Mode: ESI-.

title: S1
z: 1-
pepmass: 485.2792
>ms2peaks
(79.9570 1)
(80.0252 1)
(96.9598 25) HO4S-
(122.9753 2) C2H3O4S-
(132.1515 1)
(151.1497 1) C11H19-
(166.8603 1)
(340.9830 2)
(356.0631 1)
(485.2788 100) C22H45O9S- precursor
Annotation: Ion C22H45O9S-, likely [M-H]- of C22H46O9S; structure open. Class: Organic sulfuric acids and derivatives. Retention time: 11.0 min. Collision energy 35.
Structure candidates for C22H46O9S [M-H]-, most likely first: C12-alkyl-5-ethoxy-sulfate, CCCCCCCCCCCCOCCOCCOCCOCCOCCOS(=O)(=O)O 0.51; other 0.49

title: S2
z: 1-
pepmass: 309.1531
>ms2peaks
(68.8961 1)
(79.9568 1)
(95.0944 1)
(96.9597 5)
(102.0136 1)
(167.0087 1)
(183.0120 8) C8H7O3S-
(184.0196 3) C8H8O3S-•
(188.0496 1)
(195.0117 2) C9H7O3S-
(199.1697 1)
(204.9892 8)
(205.9929 1)
(209.0272 5) C10H9O3S-
(210.0355 1) C10H10O3S-•
(223.0432 6) C11H11O3S-
(224.0511 2) C11H12O3S-•
(224.9953 4)
(230.2773 1)
(237.0584 1) C12H13O3S-
(251.0751 1) C13H15O3S-
(309.1530 100) C17H25O3S- precursor
Annotation: Ion C17H25O3S-, likely [M-H]- of C17H26O3S; structure open. Retention time: 10.4 min. Collision energy 35.
Structure candidates for C17H26O3S [M-H]-, most likely first: CCCCCCC1CCC(C)c2ccc(S(=O)(=O)O)cc21 0.40; CCCCCCC1CCC(C)c2cc(S(=O)(=O)O)ccc21 (in silico) 0.04; other 0.56

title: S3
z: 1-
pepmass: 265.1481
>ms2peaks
(61.9881 15)
(68.9953 7)
(79.9569 3)
(96.9598 100) HO4S-
(112.9851 7)
(186.2234 3)
(202.8872 3)
(219.8451 7)
(265.1478 74) C12H25O4S- precursor
Annotation: Ion formula C12H25O4S-; adduct and structure open. Class: Organic sulfuric acids and derivatives. Retention time: 11.8 min. Collision energy 35.

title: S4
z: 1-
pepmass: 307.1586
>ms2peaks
(199.1701 100) C12H23O2-
(307.1578 20) C14H27O5S- precursor
Annotation: Ion C14H27O5S-, likely [M-H]- of C14H28O5S; structure open. Class: Fatty Acyls. Retention time: 10.3 min. Collision energy 35.
Structure candidates for C14H28O5S [M-H]-, most likely first: 2-dodecanoyloxyethanesulfonic acid, CCCCCCCCCCCC(=O)OCCS(=O)(=O)O 0.48; other 0.52

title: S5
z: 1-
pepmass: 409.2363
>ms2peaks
(61.9880 7)
(68.0101 6)
(78.9588 40) O3P-
(140.8391 5)
(147.9666 5)
(152.9955 100) C3H6O5P-
(168.8114 5)
(304.9829 13)
(409.2362 16) C19H38O7P- precursor
Annotation: Ion formula C19H38O7P-; adduct and structure open. Class: Glycerophospholipids. Possibly formed in the source. Retention time: 11.4 min. Collision energy 35.

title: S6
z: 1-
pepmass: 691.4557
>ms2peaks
(78.9587 5) O3P-
(140.0114 3)
(152.9956 5) C3H6O5P-
(225.1859 6) C14H25O2-
(227.2014 19) C14H27O2-
(253.2171 33) C16H29O2-
(254.2206 7)
(255.2330 100) C16H31O2-
(256.2362 40)
(691.4544 16) C36H68O10P- precursor
Annotation: Ion formula C36H68O10P-; adduct and structure open. Class: Glycerophospholipids. Retention time: 11.1 min. Collision energy 35.

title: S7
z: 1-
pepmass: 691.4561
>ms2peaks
(78.9588 8) O3P-
(140.0113 5)
(152.9954 10) C3H6O5P-
(225.1857 35) C14H25O2-
(227.2015 12) C14H27O2-
(253.2171 100) C16H29O2-
(254.2205 97)
(255.2221 28)
(255.2330 43) C16H31O2-
(256.2370 29)
(257.2391 18)
(391.2259 4) C19H36O6P-
(454.2830 3)
(645.4490 6) C35H66O8P-
(691.4542 17) C36H68O10P- precursor
Annotation: Ion formula C36H68O10P-; adduct and structure open. Class: Glycerophospholipids. Retention time: 11.7 min. Collision energy 35.

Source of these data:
Species: Vibrio cholerae
MS platform: Thermo Fusion Orbitrap
Strain: N16961 background
Method: rp neg
Material: bacterial cells
Run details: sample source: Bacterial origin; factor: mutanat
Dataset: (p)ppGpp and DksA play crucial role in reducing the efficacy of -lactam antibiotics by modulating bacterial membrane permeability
